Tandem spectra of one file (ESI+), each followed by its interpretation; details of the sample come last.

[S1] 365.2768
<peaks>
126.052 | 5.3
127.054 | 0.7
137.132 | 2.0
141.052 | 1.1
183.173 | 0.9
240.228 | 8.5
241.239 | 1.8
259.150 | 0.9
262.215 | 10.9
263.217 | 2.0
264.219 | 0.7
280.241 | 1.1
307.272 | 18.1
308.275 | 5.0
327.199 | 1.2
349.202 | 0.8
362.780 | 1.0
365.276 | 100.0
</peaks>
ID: Main product ions: 183.173 C12H23O+, 141.052 C5H10NaO3+, 137.132 C10H17+, 126.052 C4H9NNaO2+. Lauramidopropyl betaine, CCCCCCCCCCCC(=O)NCCC[N+](C)(C)CC(=O)[O-] or a close isomer (C19H38N2O3, [M+Na]+). Likely class: Carboxylic acids and derivatives. RT 4.6 min.
Possible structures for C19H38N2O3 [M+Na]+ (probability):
Lauramidopropyl betaine, CCCCCCCCCCCC(=O)NCCC[N+](C)(C)CC(=O)[O-] 90%
none of these 10%

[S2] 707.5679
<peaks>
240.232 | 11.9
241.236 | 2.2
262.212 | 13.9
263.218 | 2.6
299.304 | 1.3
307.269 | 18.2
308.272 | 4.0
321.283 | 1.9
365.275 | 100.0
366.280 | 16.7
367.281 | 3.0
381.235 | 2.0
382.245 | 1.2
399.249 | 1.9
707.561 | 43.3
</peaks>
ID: Ion formula C38H76N4NaO6+; adduct and structure open. Likely class: Carboxylic acids and derivatives. RT 4.6 min.

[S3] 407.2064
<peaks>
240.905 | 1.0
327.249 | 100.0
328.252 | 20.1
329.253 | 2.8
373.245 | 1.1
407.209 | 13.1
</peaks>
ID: Ion C17H36NaO7S+, likely [M+Na]+ of C17H36O7S; structure open. Likely class: Organic sulfuric acids and derivatives. RT 5.6 min.
Possible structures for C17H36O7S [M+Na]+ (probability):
2-[2-(2-undecoxyethoxy)ethoxy]ethyl hydrogen sulfate, CCCCCCCCCCCOCCOCCOCCOS(=O)(=O)O 46%
none of these 54%

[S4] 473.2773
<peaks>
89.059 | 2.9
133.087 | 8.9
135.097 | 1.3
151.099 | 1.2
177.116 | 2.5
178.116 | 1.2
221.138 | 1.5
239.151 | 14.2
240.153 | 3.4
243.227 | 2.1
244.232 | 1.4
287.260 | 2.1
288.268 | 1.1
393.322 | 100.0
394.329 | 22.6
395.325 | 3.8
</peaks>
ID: Ion formula C21H45O9S+; adduct and structure open. This ion alone may not settle the call. RT 5.7 min.

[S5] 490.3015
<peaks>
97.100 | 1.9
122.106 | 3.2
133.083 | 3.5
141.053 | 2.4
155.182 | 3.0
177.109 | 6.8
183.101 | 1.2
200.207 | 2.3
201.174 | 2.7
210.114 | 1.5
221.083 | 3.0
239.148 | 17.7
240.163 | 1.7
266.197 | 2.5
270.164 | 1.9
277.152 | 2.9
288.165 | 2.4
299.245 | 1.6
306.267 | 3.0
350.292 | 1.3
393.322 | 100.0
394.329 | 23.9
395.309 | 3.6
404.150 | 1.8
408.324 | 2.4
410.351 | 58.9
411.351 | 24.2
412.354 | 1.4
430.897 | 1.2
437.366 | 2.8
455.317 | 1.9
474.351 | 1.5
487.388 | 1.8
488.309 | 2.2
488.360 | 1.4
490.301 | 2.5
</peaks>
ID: Fragment formulas: 393.322 C21H45O6+, 239.148 C10H23O6+. Ion C21H48NO9S+, likely [M+NH4]+ of C21H44O9S; structure open. Likely class: Organic sulfuric acids and derivatives. RT 5.7 min.
Possible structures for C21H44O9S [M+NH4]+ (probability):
CCCCCCCCCCCOCCOCCOCCOCCOCCOS(=O)(=O)O (in silico) 17%
none of these 83%

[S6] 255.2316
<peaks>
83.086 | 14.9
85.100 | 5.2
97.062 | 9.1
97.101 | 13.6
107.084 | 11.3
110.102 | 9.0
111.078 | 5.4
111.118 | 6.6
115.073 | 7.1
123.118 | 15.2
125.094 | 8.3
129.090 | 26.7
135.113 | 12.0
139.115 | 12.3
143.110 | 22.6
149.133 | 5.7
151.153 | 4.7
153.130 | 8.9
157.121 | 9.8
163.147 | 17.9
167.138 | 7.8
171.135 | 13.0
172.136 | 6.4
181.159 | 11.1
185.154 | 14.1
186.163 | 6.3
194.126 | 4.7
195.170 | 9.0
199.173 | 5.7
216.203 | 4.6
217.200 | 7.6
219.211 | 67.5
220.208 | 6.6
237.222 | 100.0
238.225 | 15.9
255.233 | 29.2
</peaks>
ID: Fragment formulas: 237.222 C16H29O+, 219.211 C16H27+, 129.090 C7H13O2+, 83.086 C6H11+. Ion formula C16H31O2+; adduct and structure open. RT 6.0 min.
Possible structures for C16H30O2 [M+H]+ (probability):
5-Dodecyldihydro-2(3H)-furanone, CCCCCCCCCCCCC1CCC(=O)O1 14%
5-hexadecanolide, CCCCCCCCCCCC1CCCC(=O)O1 7%
none of these 79%

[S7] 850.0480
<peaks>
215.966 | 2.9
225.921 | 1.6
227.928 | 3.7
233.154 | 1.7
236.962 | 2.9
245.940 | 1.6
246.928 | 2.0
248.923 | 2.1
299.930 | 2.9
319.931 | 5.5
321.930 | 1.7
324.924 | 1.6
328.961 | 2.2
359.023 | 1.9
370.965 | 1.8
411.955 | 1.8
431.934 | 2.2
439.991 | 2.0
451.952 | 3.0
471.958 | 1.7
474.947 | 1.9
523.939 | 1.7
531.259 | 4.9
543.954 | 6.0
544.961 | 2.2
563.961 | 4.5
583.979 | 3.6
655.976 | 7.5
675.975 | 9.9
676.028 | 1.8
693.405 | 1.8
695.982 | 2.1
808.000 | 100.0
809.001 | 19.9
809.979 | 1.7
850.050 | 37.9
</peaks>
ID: Unassigned. RT 6.0 min.

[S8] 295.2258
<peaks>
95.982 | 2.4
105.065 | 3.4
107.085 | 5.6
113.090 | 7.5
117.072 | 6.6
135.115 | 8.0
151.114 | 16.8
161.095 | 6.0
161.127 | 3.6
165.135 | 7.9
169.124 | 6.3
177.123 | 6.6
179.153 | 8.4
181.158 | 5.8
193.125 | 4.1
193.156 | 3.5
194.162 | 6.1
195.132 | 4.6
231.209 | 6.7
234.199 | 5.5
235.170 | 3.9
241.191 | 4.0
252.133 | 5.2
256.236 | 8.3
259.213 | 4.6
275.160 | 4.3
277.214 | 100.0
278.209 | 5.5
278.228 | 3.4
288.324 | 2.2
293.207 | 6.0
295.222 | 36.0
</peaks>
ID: Assigned ions: 277.214 C18H29O2+, 231.209 C17H27+, 161.095 C11H13O+. Ion C18H31O3+, likely [M+H]+ of C18H30O3; structure open. RT 6.1 min.

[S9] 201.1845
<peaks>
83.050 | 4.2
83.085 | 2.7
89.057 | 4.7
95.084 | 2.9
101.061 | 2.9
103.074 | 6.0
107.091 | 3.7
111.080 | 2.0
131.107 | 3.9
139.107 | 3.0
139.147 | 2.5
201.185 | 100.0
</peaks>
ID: Fragment formulas: 131.107 C7H15O2+, 103.074 C5H11O2+, 83.050 C5H7O+. Ion formula C12H25O2+; adduct and structure open. RT 6.3 min.

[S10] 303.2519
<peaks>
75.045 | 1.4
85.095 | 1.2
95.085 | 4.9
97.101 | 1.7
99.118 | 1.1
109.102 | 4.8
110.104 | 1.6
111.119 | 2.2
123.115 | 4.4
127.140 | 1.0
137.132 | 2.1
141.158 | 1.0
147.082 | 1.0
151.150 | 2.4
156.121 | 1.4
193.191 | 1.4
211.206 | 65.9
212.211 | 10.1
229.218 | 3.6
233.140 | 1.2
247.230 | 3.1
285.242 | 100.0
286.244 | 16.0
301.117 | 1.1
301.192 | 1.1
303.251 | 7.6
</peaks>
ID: MG 14:0, C17H34O4, [M+H]+ (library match). Compound class: monoacylglycerol. RT 6.5 min.

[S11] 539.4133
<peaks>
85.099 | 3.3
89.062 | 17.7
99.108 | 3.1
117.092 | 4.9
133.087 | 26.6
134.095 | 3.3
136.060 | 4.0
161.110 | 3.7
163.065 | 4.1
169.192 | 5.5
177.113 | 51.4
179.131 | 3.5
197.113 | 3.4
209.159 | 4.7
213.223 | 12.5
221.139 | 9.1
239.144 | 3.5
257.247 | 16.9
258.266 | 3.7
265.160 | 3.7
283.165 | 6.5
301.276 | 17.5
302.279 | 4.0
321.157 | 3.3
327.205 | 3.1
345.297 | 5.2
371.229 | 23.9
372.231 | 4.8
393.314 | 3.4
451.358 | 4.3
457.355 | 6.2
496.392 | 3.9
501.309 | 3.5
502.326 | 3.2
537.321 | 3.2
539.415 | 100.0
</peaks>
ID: Main product ions: 371.229 C16H35O9+, 301.276 C18H37O3+, 257.247 C16H33O2+, 221.139 C10H21O5+, 213.223 C14H29O+, 177.113 C8H17O4+. Ion C28H59O9+, likely [M+H]+ of C28H58O9; structure open. Likely class: Organooxygen compounds. RT 6.6 min.
Possible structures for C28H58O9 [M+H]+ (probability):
Octaethylene glycol monododecyl ether, CCCCCCCCCCCCOCCOCCOCCOCCOCCOCCOCCOCCO 50%
none of these 50%

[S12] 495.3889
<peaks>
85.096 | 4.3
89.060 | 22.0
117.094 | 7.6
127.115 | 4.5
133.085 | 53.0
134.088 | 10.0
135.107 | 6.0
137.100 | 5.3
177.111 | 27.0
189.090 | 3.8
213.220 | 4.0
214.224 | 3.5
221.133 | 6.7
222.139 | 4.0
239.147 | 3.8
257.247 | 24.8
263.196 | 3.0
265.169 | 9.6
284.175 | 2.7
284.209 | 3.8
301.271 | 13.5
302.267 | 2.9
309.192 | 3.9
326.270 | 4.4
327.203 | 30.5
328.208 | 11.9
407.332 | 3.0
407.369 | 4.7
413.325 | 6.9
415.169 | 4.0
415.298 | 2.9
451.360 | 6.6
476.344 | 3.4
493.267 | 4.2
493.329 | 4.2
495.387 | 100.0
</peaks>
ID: Fragment formulas: 327.203 C14H31O8+, 257.247 C16H33O2+, 177.111 C8H17O4+, 133.085 C6H13O3+. Ion C26H55O8+, likely [M+H]+ of C26H54O8; structure open. Likely class: Organooxygen compounds. RT 6.7 min.
Possible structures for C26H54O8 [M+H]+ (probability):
Dodecylheptaglycol, CCCCCCCCCCCCOCCOCCOCCOCCOCCOCCOCCO 48%
none of these 52%

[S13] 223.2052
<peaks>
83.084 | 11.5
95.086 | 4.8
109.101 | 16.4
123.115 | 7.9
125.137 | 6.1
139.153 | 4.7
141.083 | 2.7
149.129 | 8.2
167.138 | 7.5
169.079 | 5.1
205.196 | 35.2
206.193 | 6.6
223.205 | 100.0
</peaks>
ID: Ion C15H27O+, likely [M+H]+ of C15H26O; structure open. RT 6.9 min.
Possible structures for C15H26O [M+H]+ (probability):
gamma-Eudesmol, CC1=C2CC(C(C)(C)O)CCC2(C)CCC1 17%
Guaiol(-), CC1CCC(C(C)(C)O)CC2=C1CCC2C 12%
Caryolan-1-ol, CC12CCCC(O)(C1)C1CC(C)(C)C1CC2 9%
2,6,6,9-tetramethyltricyclo[5.4.0.02,9]undecan-11-ol, CC1(C)CCCC2(C)C3C(O)CC2(C)CC31 4%
none of these 58%

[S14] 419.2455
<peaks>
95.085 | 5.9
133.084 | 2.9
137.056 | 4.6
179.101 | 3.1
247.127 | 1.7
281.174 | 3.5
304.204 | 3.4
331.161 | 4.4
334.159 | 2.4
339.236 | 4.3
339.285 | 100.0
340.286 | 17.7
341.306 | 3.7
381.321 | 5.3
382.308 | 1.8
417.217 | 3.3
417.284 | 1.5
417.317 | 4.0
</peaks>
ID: Assigned ions: 339.285 C19H40NaO3+, 95.085 C7H11+. Ion C19H40NaO6S+, likely [M+Na]+ of C19H40O6S; structure open. Likely class: Organic sulfuric acids and derivatives. RT 7.1 min.
Possible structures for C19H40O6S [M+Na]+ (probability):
2-(2-pentadecoxyethoxy)ethyl hydrogen sulfate, CCCCCCCCCCCCCCCOCCOCCOS(=O)(=O)O 20%
1,3-bis(2-ethylhexoxy)propan-2-yl hydrogen sulfate, CCCCC(CC)COCC(COCC(CC)CCCC)OS(=O)(=O)O 7%
[(2R)-3-hexadecoxy-2-hydroxypropyl] hydrogen sulfate, CCCCCCCCCCCCCCCCOCC(O)COS(=O)(=O)O 6%
1,3-bis(6-methylheptoxy)propan-2-yl hydrogen sulfate, CC(C)CCCCCOCC(COCCCCCC(C)C)OS(=O)(=O)O 5%
none of these 62%

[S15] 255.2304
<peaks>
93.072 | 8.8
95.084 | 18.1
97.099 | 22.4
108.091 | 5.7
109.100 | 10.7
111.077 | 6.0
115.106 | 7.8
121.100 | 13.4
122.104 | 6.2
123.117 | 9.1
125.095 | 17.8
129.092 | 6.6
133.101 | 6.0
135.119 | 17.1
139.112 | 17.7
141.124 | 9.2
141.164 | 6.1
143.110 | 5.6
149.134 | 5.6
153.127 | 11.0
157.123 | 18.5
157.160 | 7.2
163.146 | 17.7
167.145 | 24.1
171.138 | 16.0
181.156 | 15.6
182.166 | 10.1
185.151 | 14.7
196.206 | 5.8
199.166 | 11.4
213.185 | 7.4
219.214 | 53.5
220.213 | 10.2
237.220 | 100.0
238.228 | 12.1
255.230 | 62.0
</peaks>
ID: Fragments: 237.220 C16H29O+, 157.123 C9H17O2+. Ion formula C16H31O2+; adduct and structure open. RT 7.1 min.

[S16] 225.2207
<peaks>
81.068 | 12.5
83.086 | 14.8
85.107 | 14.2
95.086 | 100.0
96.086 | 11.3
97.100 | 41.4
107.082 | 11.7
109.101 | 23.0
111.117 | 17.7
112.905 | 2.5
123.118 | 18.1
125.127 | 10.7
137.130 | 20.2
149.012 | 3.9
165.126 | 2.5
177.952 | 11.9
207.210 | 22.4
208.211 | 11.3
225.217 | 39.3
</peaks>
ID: Peaks explained: 109.101 C8H13+, 97.100 C7H13+, 95.086 C7H11+. Ion formula C15H29O+; adduct and structure open. RT 7.3 min.

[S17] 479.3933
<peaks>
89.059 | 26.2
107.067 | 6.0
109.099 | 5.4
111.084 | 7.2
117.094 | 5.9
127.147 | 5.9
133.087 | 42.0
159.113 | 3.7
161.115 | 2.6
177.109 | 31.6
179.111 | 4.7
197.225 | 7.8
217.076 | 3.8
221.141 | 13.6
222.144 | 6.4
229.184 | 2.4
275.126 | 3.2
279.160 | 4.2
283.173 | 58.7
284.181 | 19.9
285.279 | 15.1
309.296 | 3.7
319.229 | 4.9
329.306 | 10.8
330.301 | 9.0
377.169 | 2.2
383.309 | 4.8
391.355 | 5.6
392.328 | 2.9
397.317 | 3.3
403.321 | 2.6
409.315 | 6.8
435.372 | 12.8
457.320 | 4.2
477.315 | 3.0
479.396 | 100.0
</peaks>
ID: Fragment formulas: 329.306 C20H41O3+, 285.279 C18H37O2+, 283.173 C12H27O7+. Ion C26H55O7+, likely [M+H]+ of C26H54O7; structure open. Likely class: Organooxygen compounds. RT 7.4 min.
Possible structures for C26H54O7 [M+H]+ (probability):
3,6,9,12,15,18-Hexaoxadotriacontan-1-ol, CCCCCCCCCCCCCCOCCOCCOCCOCCOCCOCCO 47%
none of these 53%

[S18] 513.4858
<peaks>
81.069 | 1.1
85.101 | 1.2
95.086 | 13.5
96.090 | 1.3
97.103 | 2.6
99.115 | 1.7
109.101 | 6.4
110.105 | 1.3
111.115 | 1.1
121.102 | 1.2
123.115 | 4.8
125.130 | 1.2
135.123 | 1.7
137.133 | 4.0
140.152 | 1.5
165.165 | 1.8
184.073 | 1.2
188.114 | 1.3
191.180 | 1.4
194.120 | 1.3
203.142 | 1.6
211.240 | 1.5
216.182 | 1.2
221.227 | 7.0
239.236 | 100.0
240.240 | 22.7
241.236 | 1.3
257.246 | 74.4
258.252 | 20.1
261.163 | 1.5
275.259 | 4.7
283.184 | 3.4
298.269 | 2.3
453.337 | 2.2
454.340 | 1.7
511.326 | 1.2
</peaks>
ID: Ion formula C32H65O4+; adduct and structure open. RT 7.6 min.

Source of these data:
Organism: Homo sapiens
Acquired on: maXis
Preparation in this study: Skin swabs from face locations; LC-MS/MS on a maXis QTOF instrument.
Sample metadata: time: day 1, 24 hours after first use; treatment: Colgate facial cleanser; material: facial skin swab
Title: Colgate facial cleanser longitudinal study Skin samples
Keywords: Facial cleanser, skin, temporal
Repository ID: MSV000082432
